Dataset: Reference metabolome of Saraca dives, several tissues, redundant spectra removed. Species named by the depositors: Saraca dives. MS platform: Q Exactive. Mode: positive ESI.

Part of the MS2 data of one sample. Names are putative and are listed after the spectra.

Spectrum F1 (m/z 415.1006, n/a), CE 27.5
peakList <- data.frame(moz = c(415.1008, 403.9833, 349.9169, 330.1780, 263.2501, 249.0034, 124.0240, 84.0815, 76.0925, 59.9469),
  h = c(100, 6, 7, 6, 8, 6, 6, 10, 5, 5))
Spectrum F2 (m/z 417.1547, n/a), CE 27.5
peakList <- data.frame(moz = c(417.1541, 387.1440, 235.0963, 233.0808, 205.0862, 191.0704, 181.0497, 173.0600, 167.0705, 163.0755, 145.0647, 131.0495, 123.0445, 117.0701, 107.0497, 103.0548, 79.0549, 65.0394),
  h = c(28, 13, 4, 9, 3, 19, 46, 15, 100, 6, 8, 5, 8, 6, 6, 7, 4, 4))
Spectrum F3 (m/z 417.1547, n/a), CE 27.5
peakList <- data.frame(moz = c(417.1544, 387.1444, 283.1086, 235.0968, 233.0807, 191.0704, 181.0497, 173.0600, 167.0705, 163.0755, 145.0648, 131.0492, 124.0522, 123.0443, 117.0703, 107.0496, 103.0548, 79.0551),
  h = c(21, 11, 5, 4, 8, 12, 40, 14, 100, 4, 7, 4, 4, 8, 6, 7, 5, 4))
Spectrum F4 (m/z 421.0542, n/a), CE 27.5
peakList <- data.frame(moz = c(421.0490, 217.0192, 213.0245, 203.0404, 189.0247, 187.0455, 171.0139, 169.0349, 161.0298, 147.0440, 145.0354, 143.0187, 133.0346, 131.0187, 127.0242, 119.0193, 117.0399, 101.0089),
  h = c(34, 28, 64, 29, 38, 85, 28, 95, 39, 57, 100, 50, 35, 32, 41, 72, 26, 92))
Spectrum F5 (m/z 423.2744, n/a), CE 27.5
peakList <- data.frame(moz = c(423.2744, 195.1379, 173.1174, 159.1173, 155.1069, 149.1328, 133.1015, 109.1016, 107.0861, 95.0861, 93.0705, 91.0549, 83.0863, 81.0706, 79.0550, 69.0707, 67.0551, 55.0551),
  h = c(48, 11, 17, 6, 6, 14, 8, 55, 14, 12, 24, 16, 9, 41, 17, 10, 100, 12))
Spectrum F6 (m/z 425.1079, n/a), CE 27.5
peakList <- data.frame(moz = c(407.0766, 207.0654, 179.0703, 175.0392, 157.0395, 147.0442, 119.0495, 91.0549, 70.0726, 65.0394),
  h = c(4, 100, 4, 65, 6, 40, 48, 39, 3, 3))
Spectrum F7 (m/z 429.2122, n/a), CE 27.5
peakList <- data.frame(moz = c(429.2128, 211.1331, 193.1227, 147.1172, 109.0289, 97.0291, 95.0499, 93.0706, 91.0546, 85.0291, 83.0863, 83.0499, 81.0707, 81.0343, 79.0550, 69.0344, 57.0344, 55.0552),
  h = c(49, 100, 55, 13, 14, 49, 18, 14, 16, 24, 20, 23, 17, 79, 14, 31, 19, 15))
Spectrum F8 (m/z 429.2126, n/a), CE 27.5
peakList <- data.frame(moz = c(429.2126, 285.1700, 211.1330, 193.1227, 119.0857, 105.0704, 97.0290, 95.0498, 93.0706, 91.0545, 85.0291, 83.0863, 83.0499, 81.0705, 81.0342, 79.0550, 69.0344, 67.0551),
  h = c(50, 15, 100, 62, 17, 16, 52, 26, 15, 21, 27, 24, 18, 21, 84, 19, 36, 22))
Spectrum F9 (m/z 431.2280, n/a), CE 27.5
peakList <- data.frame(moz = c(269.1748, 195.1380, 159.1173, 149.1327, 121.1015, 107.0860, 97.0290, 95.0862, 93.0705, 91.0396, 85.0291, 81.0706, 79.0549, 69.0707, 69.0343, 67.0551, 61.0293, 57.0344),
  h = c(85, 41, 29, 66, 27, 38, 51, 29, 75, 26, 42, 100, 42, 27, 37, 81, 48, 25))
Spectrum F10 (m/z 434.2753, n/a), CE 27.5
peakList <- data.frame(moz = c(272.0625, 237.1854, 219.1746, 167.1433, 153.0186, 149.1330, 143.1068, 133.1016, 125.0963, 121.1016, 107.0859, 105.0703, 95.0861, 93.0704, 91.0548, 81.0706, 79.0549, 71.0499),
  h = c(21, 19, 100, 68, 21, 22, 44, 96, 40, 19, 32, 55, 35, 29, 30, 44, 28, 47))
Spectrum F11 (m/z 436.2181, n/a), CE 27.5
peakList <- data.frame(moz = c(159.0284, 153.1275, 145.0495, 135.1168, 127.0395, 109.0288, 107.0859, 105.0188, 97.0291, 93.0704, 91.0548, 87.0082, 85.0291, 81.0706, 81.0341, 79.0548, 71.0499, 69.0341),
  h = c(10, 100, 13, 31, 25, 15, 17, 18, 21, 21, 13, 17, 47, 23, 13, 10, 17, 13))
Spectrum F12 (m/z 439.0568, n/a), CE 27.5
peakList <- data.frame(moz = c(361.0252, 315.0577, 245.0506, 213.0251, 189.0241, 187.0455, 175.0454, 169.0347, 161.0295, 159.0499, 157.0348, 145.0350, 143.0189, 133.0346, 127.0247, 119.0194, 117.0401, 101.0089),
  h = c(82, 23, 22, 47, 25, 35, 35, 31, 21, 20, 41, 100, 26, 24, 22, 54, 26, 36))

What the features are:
F1 (415.1006): No confident match or formula.
F2 (417.1547): The ion is C22H25O8+.
Peaks: 65.0394 = C5H5+ | 79.0549 = C6H7+ | 103.0548 = C8H7+ | 107.0497 = C7H7O+ | 117.0701 = C9H9+ | 123.0445 = C7H7O2+ | 131.0495 = C9H7O+ | 145.0647 = C10H9O+ | 163.0755 = C10H11O2+ | 167.0705 = C9H11O3+ | 173.0600 = C11H9O2+ | 181.0497 = C9H9O4+ | 191.0704 = C11H11O3+ | 233.0808 = C13H13O4+ | 387.1440 = C21H23O7+ (loss of CH2O) | 417.1541 = C22H25O8+ precursor
Possible structures for C22H26O9 [M+H-H2O]+ (probability): 0.34 Ciwujiatone, COc1cc(C(=O)C2COC(c3cc(OC)c(O)c(OC)c3)C2CO)cc(OC)c1O | 0.66 not listed
F3 (417.1547): The ion is C22H25O8+. (p = 0.99).
Peaks: 79.0551 = C6H7+ | 103.0548 = C8H7+ | 107.0496 = C7H7O+ | 117.0703 = C9H9+ | 123.0443 = C7H7O2+ | 145.0648 = C10H9O+ | 167.0705 = C9H11O3+ | 173.0600 = C11H9O2+ | 181.0497 = C9H9O4+ | 191.0704 = C11H11O3+ | 233.0807 = C13H13O4+ | 387.1444 = C21H23O7+ (loss of CH2O) | 417.1544 = C22H25O8+ precursor
Possible structures for C22H26O9 [M+H-H2O]+ (probability): 0.34 Ciwujiatone, COc1cc(C(=O)C2COC(c3cc(OC)c(O)c(OC)c3)C2CO)cc(OC)c1O | 0.66 not listed
F4 (421.0542): No confident match or formula.
F5 (423.2744): The ion is C24H39O6+. Class: Fatty Acyls.
Peaks: 55.0551 = C4H7+ | 67.0551 = C5H7+ | 69.0707 = C5H9+ | 79.0550 = C6H7+ | 81.0706 = C6H9+ | 83.0863 = C6H11+ | 91.0549 = C7H7+ | 93.0705 = C7H9+ | 95.0861 = C7H11+ | 107.0861 = C8H11+ | 109.1016 = C8H13+ | 133.1015 = C10H13+ | 149.1328 = C11H17+ | 155.1069 = C9H15O2+ | 159.1173 = C12H15+ | 173.1174 = C9H17O3+ | 195.1379 = C12H19O2+ | 423.2744 = C24H39O6+ precursor
F6 (425.1079): Tentative composition C19H21O11+. (p = 0.78).
Peaks: 91.0549 = C7H7+ | 119.0495 = C8H7O+ | 147.0442 = C9H7O2+ | 175.0392 = C10H7O3+ | 207.0654 = C11H11O4+
F7 (429.2122): The ion is C21H33O9+.
Peaks: 55.0552 = C4H7+ | 57.0344 = C3H5O+ | 69.0344 = C4H5O+ | 79.0550 = C6H7+ | 81.0343 = C5H5O+ | 81.0707 = C6H9+ | 83.0499 = C5H7O+ | 83.0863 = C6H11+ | 85.0291 = C4H5O2+ | 91.0546 = C7H7+ | 93.0706 = C7H9+ | 95.0499 = C6H7O+ | 97.0291 = C5H5O2+ | 109.0289 = C6H5O2+ | 147.1172 = C11H15+ | 193.1227 = C12H17O2+ | 211.1331 = C12H19O3+ | 429.2128 = C21H33O9+ precursor
F8 (429.2126): The ion is C21H33O9+. (p = 0.99).
Peaks: 67.0551 = C5H7+ | 69.0344 = C4H5O+ | 79.0550 = C6H7+ | 81.0342 = C5H5O+ | 81.0705 = C6H9+ | 83.0499 = C5H7O+ | 83.0863 = C6H11+ | 85.0291 = C4H5O2+ | 91.0545 = C7H7+ | 93.0706 = C7H9+ | 95.0498 = C6H7O+ | 97.0290 = C5H5O2+ | 105.0704 = C8H9+ | 119.0857 = C9H11+ | 193.1227 = C12H17O2+ | 211.1330 = C12H19O3+ | 285.1700 = C15H25O5+ | 429.2126 = C21H33O9+ precursor
F9 (431.2280): The ion is C21H35O9+.
Peaks: 57.0344 = C3H5O+ | 61.0293 = C2H5O2+ | 67.0551 = C5H7+ | 69.0343 = C4H5O+ | 69.0707 = C5H9+ | 79.0549 = C6H7+ | 81.0706 = C6H9+ | 85.0291 = C4H5O2+ | 91.0396 = C3H7O3+ | 93.0705 = C7H9+ | 95.0862 = C7H11+ | 97.0290 = C5H5O2+ | 107.0860 = C8H11+ | 121.1015 = C9H13+ | 149.1327 = C11H17+ | 159.1173 = C12H15+ | 195.1380 = C12H19O2+ | 269.1748 = C15H25O4+
F10 (434.2753): Ion C21H40NO8+, likely [M+NH4]+ of C21H36O8; structure open. (p = 0.97).
Peaks: 71.0499 = C4H7O+ | 79.0549 = C6H7+ | 81.0706 = C6H9+ | 91.0548 = C7H7+ | 93.0704 = C7H9+ | 95.0861 = C7H11+ | 105.0703 = C8H9+ | 107.0859 = C8H11+ | 121.1016 = C9H13+ | 125.0963 = C8H13O+ | 133.1016 = C10H13+ | 143.1068 = C8H15O2+ | 149.1330 = C11H17+ | 153.0186 = C7H5O4+ | 167.1433 = C11H19O+ | 219.1746 = C15H23O+ | 237.1854 = C15H25O2+
F11 (436.2181): Ion C19H34NO10+, likely [M+NH4]+ of C19H30O10; structure open.
Peaks: 69.0341 = C4H5O+ | 71.0499 = C4H7O+ | 79.0548 = C6H7+ | 81.0341 = C5H5O+ | 81.0706 = C6H9+ | 85.0291 = C4H5O2+ | 87.0082 = C3H3O3+ | 91.0548 = C7H7+ | 93.0704 = C7H9+ | 97.0291 = C5H5O2+ | 105.0188 = C3H5O4+ | 107.0859 = C8H11+ | 109.0288 = C6H5O2+ | 127.0395 = C6H7O3+ | 135.1168 = C10H15+ | 145.0495 = C6H9O4+ | 153.1275 = C10H17O+ | 159.0284 = C6H7O5+
Possible structures for C19H30O10 [M+NH4]+ (probability): 0.08 CC(C)C1=C(OC2OC(COC(=O)CC(=O)O)C(O)C(O)C2O)CC(C)(O)CC1 | 0.07 CC(C)C1=CC(OC2OC(COC(=O)CC(=O)O)C(O)C(O)C2O)C(C)(O)CC1 | 0.85 not listed
F12 (439.0568): No annotation.
